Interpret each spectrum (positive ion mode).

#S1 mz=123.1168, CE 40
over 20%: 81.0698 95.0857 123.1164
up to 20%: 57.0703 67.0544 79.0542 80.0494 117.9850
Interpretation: The ion is C9H15+. (p = 1.00). Retention 23.6 min.
Peak formulas, by exact mass: 123.1164 precursor | 95.0857 C7H11+ (C2H4 lost) | 81.0698 C6H9+ (C3H6 lost) | 79.0542 C6H7+ (C3H8 lost) | 67.0544 C5H7+ (C4H8 lost) | 57.0703 C4H9+ (C5H6 lost)

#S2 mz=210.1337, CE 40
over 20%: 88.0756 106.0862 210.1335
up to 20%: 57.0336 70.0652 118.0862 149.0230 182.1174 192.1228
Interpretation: The ion is C8H20NO5+. Likely class: Organonitrogen compounds. (p = 1.00). Retention 23.5 min.
Peak formulas, by exact mass: 210.1335 precursor | 192.1228 C8H18NO4+ (H2O lost) | 118.0862 C5H12NO2+ (C3H8O3 lost) | 106.0862 C4H12NO2+ | 88.0756 C4H10NO+ | 70.0652 C4H8N+ | 57.0336 C3H5O+

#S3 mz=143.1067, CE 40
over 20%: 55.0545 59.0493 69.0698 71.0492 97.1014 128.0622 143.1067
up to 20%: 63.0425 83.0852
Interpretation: C8H15O2+; most likely C8H14O2 as [M+H]+. No structure assigned. (p = 0.75). Retention 23.6 min.
Peak formulas, by exact mass: 143.1067 precursor | 97.1014 C7H13+ (CH2O2 lost) | 83.0852 C6H11+ (C2H4O2 lost) | 71.0492 C4H7O+ (C4H8O lost) | 69.0698 C5H9+ (C3H6O2 lost) | 59.0493 C3H7O+ (C5H8O lost) | 55.0545 C4H7+ (C4H8O2 lost)

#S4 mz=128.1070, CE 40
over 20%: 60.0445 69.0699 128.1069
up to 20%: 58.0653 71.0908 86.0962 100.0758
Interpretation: The ion is C7H14NO+. (p = 1.00). Retention 23.5 min.
Peak formulas, by exact mass: 128.1069 precursor | 100.0758 C5H10NO+ (C2H4 lost) | 69.0699 C5H9+ (C2H5NO lost) | 60.0445 C2H6NO+ (C5H8 lost) | 58.0653 C3H8N+ (C4H6O lost)

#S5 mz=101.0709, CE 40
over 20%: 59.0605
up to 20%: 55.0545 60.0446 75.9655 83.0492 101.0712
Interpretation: C4H9N2O+; most likely C4H8N2O as [M+H]+. No structure assigned. (p = 0.96). Retention 23.6 min.
Peak formulas, by exact mass: 101.0712 precursor | 60.0446 C2H6NO+ (C2H3N lost) | 59.0605 C2H7N2+ (C2H2O lost)

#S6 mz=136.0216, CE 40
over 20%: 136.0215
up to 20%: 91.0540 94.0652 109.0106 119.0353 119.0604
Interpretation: The ion is C7H6NS+. (p = 0.96). Retention 23.6 min.
Peak formulas, by exact mass: 136.0215 precursor | 109.0106 C6H5S+ (HCN lost)

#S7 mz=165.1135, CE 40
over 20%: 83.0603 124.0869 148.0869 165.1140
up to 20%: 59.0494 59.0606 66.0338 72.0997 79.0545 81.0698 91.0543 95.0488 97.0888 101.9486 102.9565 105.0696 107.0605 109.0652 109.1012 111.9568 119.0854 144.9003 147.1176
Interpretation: The ion is C8H13N4+. (p = 1.00). Retention 23.6 min.
Peak formulas, by exact mass: 165.1140 precursor | 148.0869 C8H10N3+ (NH3 lost) | 124.0869 C6H10N3+ (C2H3N lost) | 107.0605 C6H7N2+ (C2H6N2 lost) | 83.0603 C4H7N2+ (C4H6N2 lost) | 81.0698 C6H9+ (C2H4N4 lost) | 79.0545 C6H7+ (C2H6N4 lost) | 66.0338 C4H4N+ (C4H9N3 lost) | 59.0606 C2H7N2+

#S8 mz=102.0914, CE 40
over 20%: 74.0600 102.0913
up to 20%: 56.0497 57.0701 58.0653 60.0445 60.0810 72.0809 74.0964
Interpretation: The ion is C5H12NO+. (p = 1.00). Retention 23.6 min.
Peak formulas, by exact mass: 102.0913 precursor | 74.0964 C4H12N+ (CO lost) | 74.0600 C3H8NO+ (C2H4 lost) | 72.0809 C4H10N+ (CH2O lost) | 60.0810 C3H10N+ (C2H2O lost) | 60.0445 C2H6NO+ (C3H6 lost) | 58.0653 C3H8N+ (C2H4O lost) | 57.0701 C4H9+ (CH3NO lost) | 56.0497 C3H6N+ (C2H6O lost)

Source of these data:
MS platform: Thermo Q Exactive HF-X Orbitrap
Method: data-dependent MS/MS, positive mode
Run type: pooled QC
Sample metadata: chromatography: HILIC; SeQuant ZIC- pHILIC (150 x 2.1mm,5um); material: Brain
Project: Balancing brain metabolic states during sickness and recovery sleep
